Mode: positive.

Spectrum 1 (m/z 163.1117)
x = 57.0702 int = 9 ann = C4H9+, x = 89.0597 int = 18, x = 93.0699 int = 16 ann = C7H9+, x = 107.0703 int = 7, x = 107.0856 int = 43 ann = C8H11+, x = 121.1012 int = 24 ann = C9H13+, x = 135.0805 int = 8 ann = C9H11O+, x = 135.1169 int = 44 ann = C10H15+, x = 145.1012 int = 40 ann = C11H13+, x = 163.1118 int = 100 ann = precursor
Assignment: Ion formula C11H15O+; adduct and structure open. Eluted at 16.4 min.

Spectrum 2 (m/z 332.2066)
x = 111.0443 int = 33 ann = C6H7O2+, x = 187.1116 int = 21 ann = C13H15O+, x = 198.0916 int = 25, x = 205.1224 int = 37 ann = C13H17O2+, x = 217.7694 int = 21, x = 223.1328 int = 20 ann = C13H19O3+, x = 233.1172 int = 49 ann = C14H17O3+, x = 251.1280 int = 100 ann = C14H19O4+, x = 265.1434 int = 46 ann = C15H21O4+, x = 283.1542 int = 35 ann = C15H23O5+
Assignment: Likely formula C16H26O6 ([M+NH4]+, ion C16H30NO6+). Eluted at 16.9 min.

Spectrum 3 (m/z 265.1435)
x = 145.1014 int = 26 ann = C11H13+, x = 149.0600 int = 26 ann = C9H9O2+, x = 177.0912 int = 24 ann = C11H13O2+, x = 187.1120 int = 31 ann = C13H15O+, x = 191.1068 int = 23 ann = C12H15O2+, x = 205.0863 int = 29 ann = C12H13O3+, x = 205.1226 int = 80 ann = C13H17O2+, x = 233.1175 int = 100 ann = C14H17O3+, x = 247.1332 int = 25 ann = C15H19O3+, x = 265.1435 int = 85 ann = precursor
Assignment: Ion formula C15H21O4+; adduct and structure open. Eluted at 16.7 min.

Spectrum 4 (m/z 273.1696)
x = 95.0856 int = 20 ann = C7H11+, x = 111.0442 int = 18 ann = C6H7O2+, x = 121.1013 int = 20 ann = C9H13+, x = 163.1118 int = 18 ann = C11H15O+, x = 167.1431 int = 35 ann = C11H19O+, x = 195.1382 int = 33 ann = C12H19O2+, x = 213.0917 int = 18, x = 223.1331 int = 32 ann = C13H19O3+, x = 223.1694 int = 39, x = 241.1437 int = 100 ann = C13H21O4+
Assignment: Likely formula C14H24O5 ([M+H]+, ion C14H25O5+). Eluted at 17.0 min.

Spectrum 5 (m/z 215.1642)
x = 81.0699 int = 30 ann = C6H9+, x = 83.0855 int = 24 ann = C6H11+, x = 95.0856 int = 76 ann = C7H11+, x = 109.1012 int = 41 ann = C8H13+, x = 121.1012 int = 25 ann = C9H13+, x = 127.1118 int = 21 ann = C8H15O+, x = 133.1013 int = 24 ann = C10H13+, x = 151.1482 int = 49 ann = C11H19+, x = 161.1325 int = 25 ann = C12H17+, x = 215.1643 int = 100 ann = precursor
Assignment: Likely formula C12H22O3 ([M+H]+, ion C12H23O3+). Eluted at 16.8 min.

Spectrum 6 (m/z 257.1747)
x = 133.1013 int = 8 ann = C10H13+, x = 147.1169 int = 11 ann = C11H15+, x = 165.0912 int = 9, x = 165.1277 int = 9 ann = C11H17O+, x = 183.1382 int = 9 ann = C11H19O2+, x = 193.0861 int = 10, x = 193.1226 int = 10 ann = C12H17O2+, x = 197.1538 int = 8 ann = C12H21O2+, x = 225.1125 int = 19, x = 225.1487 int = 100 ann = C13H21O3+
Assignment: Likely formula C14H24O4 ([M+H]+, ion C14H25O4+). Eluted at 16.6 min.

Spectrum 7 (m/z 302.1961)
x = 189.1273 int = 8 ann = C13H17O+, x = 192.1100 int = 9, x = 207.1380 int = 16 ann = C13H19O2+, x = 217.1225 int = 22 ann = C14H17O2+, x = 220.1050 int = 9, x = 235.1330 int = 87 ann = C14H19O3+, x = 252.1314 int = 20, x = 253.1436 int = 100 ann = C14H21O4+, x = 267.1592 int = 9 ann = C15H23O4+, x = 285.1700 int = 8 ann = C15H25O5+
Assignment: Likely formula C15H24O5 ([M+NH4]+, ion C15H28NO5+). Eluted at 16.0 min.

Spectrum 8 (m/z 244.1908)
x = 83.0856 int = 4 ann = C6H11+, x = 93.0699 int = 3, x = 149.1326 int = 20 ann = C11H17+, x = 159.1169 int = 4, x = 166.1591 int = 12 ann = C11H20N+, x = 167.1431 int = 12 ann = C11H19O+, x = 177.1275 int = 4, x = 184.1697 int = 5 ann = C11H22NO+, x = 212.1646 int = 100 ann = C12H22NO2+, x = 244.1909 int = 4 ann = precursor
Assignment: Likely formula C13H25NO3 ([M+H]+, ion C13H26NO3+). Eluted at 16.8 min.

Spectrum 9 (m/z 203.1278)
x = 69.0700 int = 23 ann = C5H9+, x = 83.0856 int = 41 ann = C6H11+, x = 111.0805 int = 42 ann = C7H11O+, x = 125.0962 int = 26 ann = C8H13O+, x = 135.1169 int = 26, x = 139.0755 int = 29 ann = C8H11O2+, x = 143.1068 int = 58 ann = C8H15O2+, x = 153.1275 int = 33, x = 157.0861 int = 100 ann = C8H13O3+, x = 171.1016 int = 44 ann = C9H15O3+
Assignment: Likely formula C10H18O4 ([M+H]+, ion C10H19O4+). Eluted at 16.7 min.

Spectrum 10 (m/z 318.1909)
x = 177.0909 int = 15, x = 191.1067 int = 24 ann = C12H15O2+, x = 195.1016 int = 11, x = 209.1173 int = 23 ann = C12H17O3+, x = 219.1019 int = 26 ann = C13H15O3+, x = 223.1327 int = 7 ann = C13H19O3+, x = 237.1121 int = 16 ann = C13H17O4+, x = 251.1279 int = 100 ann = C14H19O4+, x = 269.1383 int = 13 ann = C14H21O5+, x = 283.1545 int = 16 ann = C15H23O5+
Assignment: Likely formula C15H24O6 ([M+NH4]+, ion C15H28NO6+). Eluted at 16.0 min.

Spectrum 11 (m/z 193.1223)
x = 95.0492 int = 48 ann = C6H7O+, x = 105.0700 int = 22 ann = C8H9+, x = 119.0856 int = 19 ann = C9H11+, x = 133.0649 int = 22 ann = C9H9O+, x = 133.1013 int = 85 ann = C10H13+, x = 147.1169 int = 22 ann = C11H15+, x = 161.0598 int = 45, x = 161.0962 int = 40 ann = C11H13O+, x = 175.1119 int = 27 ann = C12H15O+, x = 193.1225 int = 100 ann = precursor
Assignment: Ion formula C12H17O2+; adduct and structure open. Eluted at 16.1 min.

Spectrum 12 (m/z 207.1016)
x = 93.0700 int = 26 ann = C7H9+, x = 105.0336 int = 9 ann = C7H5O+, x = 111.0804 int = 9 ann = C7H11O+, x = 119.0856 int = 14 ann = C9H11+, x = 133.1013 int = 13 ann = C10H13+, x = 139.0754 int = 14 ann = C8H11O2+, x = 147.0806 int = 100 ann = C10H11O+, x = 147.1169 int = 16, x = 175.0755 int = 66 ann = C11H11O2+, x = 207.1016 int = 24 ann = precursor
Assignment: Ion formula C12H15O3+; adduct and structure open. Eluted at 16.8 min.

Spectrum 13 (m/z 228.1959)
x = 81.0699 int = 27 ann = C6H9+, x = 83.0856 int = 29 ann = C6H11+, x = 95.0856 int = 85 ann = C7H11+, x = 97.1013 int = 26 ann = C7H13+, x = 109.1013 int = 62 ann = C8H13+, x = 133.1012 int = 22 ann = C10H13+, x = 175.1482 int = 100 ann = C13H19+, x = 193.1588 int = 57 ann = C13H21O+, x = 211.1694 int = 24 ann = C13H23O2+, x = 228.1958 int = 33 ann = precursor
Assignment: Ion formula C13H26NO2+; adduct and structure open. Class: Fatty Acyls. Eluted at 16.6 min.

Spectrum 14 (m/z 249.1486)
x = 119.0856 int = 29 ann = C9H11+, x = 161.0962 int = 32 ann = C11H13O+, x = 165.0911 int = 27 ann = C10H13O2+, x = 175.1119 int = 24 ann = C12H15O+, x = 189.0912 int = 47 ann = C12H13O2+, x = 189.1275 int = 29 ann = C13H17O+, x = 203.1432 int = 48 ann = C14H19O+, x = 217.0863 int = 36, x = 231.1380 int = 33 ann = C15H19O2+, x = 249.1485 int = 100 ann = precursor
Assignment: Ion formula C15H21O3+; adduct and structure open. Eluted at 16.1 min.

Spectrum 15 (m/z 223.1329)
x = 145.1012 int = 19 ann = C11H13+, x = 149.0235 int = 42, x = 149.0962 int = 14 ann = C10H13O+, x = 153.0547 int = 98 ann = C8H9O3+, x = 163.0754 int = 15 ann = C10H11O2+, x = 163.1118 int = 34 ann = C11H15O+, x = 177.0547 int = 16, x = 191.1068 int = 35 ann = C12H15O2+, x = 205.1225 int = 15 ann = C13H17O2+, x = 223.1330 int = 100 ann = precursor
Assignment: Ion formula C13H19O3+; adduct and structure open. Eluted at 16.1 min.

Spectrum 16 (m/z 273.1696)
x = 121.0649 int = 43 ann = C8H9O+, x = 153.0912 int = 56 ann = C9H13O2+, x = 181.0860 int = 74, x = 195.1379 int = 62 ann = C12H19O2+, x = 213.0915 int = 43, x = 213.1120 int = 49 ann = C11H17O4+, x = 213.1274 int = 48, x = 223.1330 int = 74 ann = C13H19O3+, x = 241.1069 int = 65, x = 241.1434 int = 100 ann = C13H21O4+
Assignment: Likely formula C14H24O5 ([M+H]+, ion C14H25O5+). Eluted at 16.5 min.

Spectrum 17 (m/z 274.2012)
x = 95.0856 int = 29 ann = C7H11+, x = 123.0804 int = 38 ann = C8H11O+, x = 143.0704 int = 48 ann = C7H11O3+, x = 147.0653 int = 29 ann = C6H11O4+, x = 161.0809 int = 34 ann = C7H13O4+, x = 161.1325 int = 100 ann = C12H17+, x = 175.0966 int = 50 ann = C8H15O4+, x = 207.1382 int = 73 ann = C13H19O2+, x = 225.1486 int = 77 ann = C13H21O3+, x = 239.1642 int = 38 ann = C14H23O3+
Assignment: Ion formula C14H28NO4+; adduct and structure open. Eluted at 16.3 min.

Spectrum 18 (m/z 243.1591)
x = 107.0856 int = 15 ann = C8H11+, x = 109.1012 int = 18 ann = C8H13+, x = 133.1013 int = 37 ann = C10H13+, x = 147.1170 int = 14 ann = C11H15+, x = 151.1118 int = 79 ann = C10H15O+, x = 165.1275 int = 28 ann = C11H17O+, x = 179.1067 int = 100 ann = C11H15O2+, x = 183.1381 int = 15 ann = C11H19O2+, x = 193.1225 int = 36 ann = C12H17O2+, x = 211.1330 int = 33 ann = C12H19O3+
Assignment: Ion formula C13H23O4+; adduct and structure open. Eluted at 16.4 min.

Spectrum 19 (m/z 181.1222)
x = 95.0856 int = 2 ann = C7H11+, x = 107.0856 int = 3 ann = C8H11+, x = 121.1012 int = 3 ann = C9H13+, x = 123.0807 int = 1 ann = C8H11O+, x = 125.0598 int = 1 ann = C7H9O2+, x = 135.1169 int = 11 ann = C10H15+, x = 139.0756 int = 2 ann = C8H11O2+, x = 145.1012 int = 2 ann = C11H13+, x = 163.1118 int = 11 ann = C11H15O+, x = 181.1224 int = 100 ann = precursor
Assignment: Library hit: Dihydroactinidiolide; C11H16O2; [M+H]+; CC1(C)CCCC2(C)OC(=O)C=C12. Eluted at 16.5 min.

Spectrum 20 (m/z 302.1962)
x = 118.0862 int = 13, x = 189.1273 int = 13 ann = C13H17O+, x = 207.1382 int = 32 ann = C13H19O2+, x = 217.1224 int = 24 ann = C14H17O2+, x = 225.1486 int = 7 ann = C13H21O3+, x = 235.1331 int = 48 ann = C14H19O3+, x = 242.1748 int = 7 ann = C13H24NO3+, x = 253.1435 int = 100 ann = C14H21O4+, x = 270.1702 int = 12 ann = C14H24NO4+, x = 285.1698 int = 7 ann = C15H25O5+
Assignment: Ion formula C15H28NO5+; adduct and structure open. Eluted at 16.5 min.

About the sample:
Source given for the study: environmental samples
Preparation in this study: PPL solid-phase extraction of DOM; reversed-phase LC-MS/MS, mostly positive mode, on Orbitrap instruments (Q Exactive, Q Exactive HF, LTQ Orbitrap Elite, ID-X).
Run details: method: laboratory 24; extract: PPL solid-phase extraction; material: algae extract 45% in marine DOM
Data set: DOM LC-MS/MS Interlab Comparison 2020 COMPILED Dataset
